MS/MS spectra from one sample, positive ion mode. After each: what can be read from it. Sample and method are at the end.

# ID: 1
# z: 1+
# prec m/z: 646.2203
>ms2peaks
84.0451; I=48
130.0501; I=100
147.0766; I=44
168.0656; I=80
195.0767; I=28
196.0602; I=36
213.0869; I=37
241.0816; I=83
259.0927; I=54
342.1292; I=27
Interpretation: Likely formula C25H35N5O15 ([M+H]+, ion C25H36N5O15+). Estimated probability 0.95. RT = 60 s.
Peak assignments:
  m/z 84.0451 C4H6NO+
  m/z 130.0501 C5H8NO3+
  m/z 147.0766 C5H11N2O3+
  m/z 168.0656 C8H10NO3+
  m/z 195.0767 C9H11N2O3+
  m/z 196.0602 C9H10NO4+
  m/z 213.0869 C9H13N2O4+
  m/z 259.0927 C10H15N2O6+

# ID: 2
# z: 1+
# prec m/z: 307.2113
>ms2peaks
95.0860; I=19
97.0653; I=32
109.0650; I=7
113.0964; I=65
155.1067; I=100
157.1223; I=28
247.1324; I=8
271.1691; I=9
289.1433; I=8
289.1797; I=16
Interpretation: Likely formula C15H30O6 ([M+H]+, ion C15H31O6+). Estimated probability 0.99. RT = 492 s.
Peak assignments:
  m/z 95.0860 C7H11+
  m/z 97.0653 C6H9O+
  m/z 109.0650 C7H9O+
  m/z 113.0964 C7H13O+
  m/z 155.1067 C9H15O2+
  m/z 157.1223 C9H17O2+
Chance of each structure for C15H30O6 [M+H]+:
  0.44 2-[2-[2-(2-hydroxyethoxy)ethoxy]ethoxy]ethyl heptanoate, CCCCCCC(=O)OCCOCCOCCOCCO
  0.56 not listed

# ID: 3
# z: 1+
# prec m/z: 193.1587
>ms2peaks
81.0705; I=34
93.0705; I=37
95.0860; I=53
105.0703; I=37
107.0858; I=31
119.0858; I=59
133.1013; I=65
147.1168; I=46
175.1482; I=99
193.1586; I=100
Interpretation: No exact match. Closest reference: 12-Hydroxy lauric acid, O=C(O)CCCCCCCCCCCO ([M+H-2H2O]+ 181.1587), shifted by +12.0000 (+C). Ion formula C13H21O+. The link is tentative. RT = 562 s.
Peak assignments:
  m/z 81.0705 C6H9+
  m/z 93.0705 C7H9+
  m/z 95.0860 C7H11+ (C6H10O lost)
  m/z 105.0703 C8H9+ (C5H12O lost)
  m/z 107.0858 C8H11+ (C5H10O lost)
  m/z 119.0858 C9H11+ (C4H10O lost)
  m/z 147.1168 C11H15+ (C2H6O lost)
  m/z 175.1482 C13H19+ (H2O lost)
  m/z 193.1586 C13H21O+ (precursor)

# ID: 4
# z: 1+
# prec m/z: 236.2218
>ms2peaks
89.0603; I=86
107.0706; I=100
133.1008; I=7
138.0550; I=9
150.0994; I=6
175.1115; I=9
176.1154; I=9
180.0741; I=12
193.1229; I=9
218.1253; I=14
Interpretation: Ion formula C12H30NO3+; adduct and structure open. This ion alone may not settle the call. Estimated probability 0.94. RT = 567 s.
Peak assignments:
  m/z 107.0706 C4H11O3+

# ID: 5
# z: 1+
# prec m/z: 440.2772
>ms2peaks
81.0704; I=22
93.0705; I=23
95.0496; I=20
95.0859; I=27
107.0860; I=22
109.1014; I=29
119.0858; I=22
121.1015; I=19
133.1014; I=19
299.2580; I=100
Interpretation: [M+H]+ of LPE 15:0, C20H42NO7P (rule-based lipid annotation). RT = 593 s.
Peak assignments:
  m/z 81.0704 C6H9+
  m/z 93.0705 C7H9+
  m/z 95.0496 C6H7O+
  m/z 95.0859 C7H11+
  m/z 107.0860 C8H11+
  m/z 109.1014 C8H13+
  m/z 119.0858 C9H11+
  m/z 121.1015 C9H13+
  m/z 299.2580 C18H35O3+

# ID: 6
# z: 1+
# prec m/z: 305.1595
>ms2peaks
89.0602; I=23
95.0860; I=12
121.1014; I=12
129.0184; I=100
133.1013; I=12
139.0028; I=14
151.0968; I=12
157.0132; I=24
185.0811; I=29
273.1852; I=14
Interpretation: Likely formula C14H24O7 ([M+H]+, ion C14H25O7+). Estimated probability 0.99. RT = 631 s.
Peak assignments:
  m/z 89.0602 C4H9O2+
  m/z 95.0860 C7H11+
  m/z 121.1014 C9H13+
  m/z 129.0184 C5H5O4+
  m/z 151.0968 C6H15O4+
  m/z 157.0132 C6H5O5+
  m/z 185.0811 C9H13O4+

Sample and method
Source given for the study: environmental samples
Instrument: Q Exactive
Preparation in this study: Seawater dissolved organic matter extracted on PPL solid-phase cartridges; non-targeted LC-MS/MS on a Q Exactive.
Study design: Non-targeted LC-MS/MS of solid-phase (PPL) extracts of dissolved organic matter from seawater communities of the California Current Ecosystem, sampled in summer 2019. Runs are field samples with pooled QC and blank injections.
Run details: extract: PPL solid-phase extraction; setting: California Current Ecosystem, summer 2019; material: seawater dissolved organic matter, PPL extract
Title: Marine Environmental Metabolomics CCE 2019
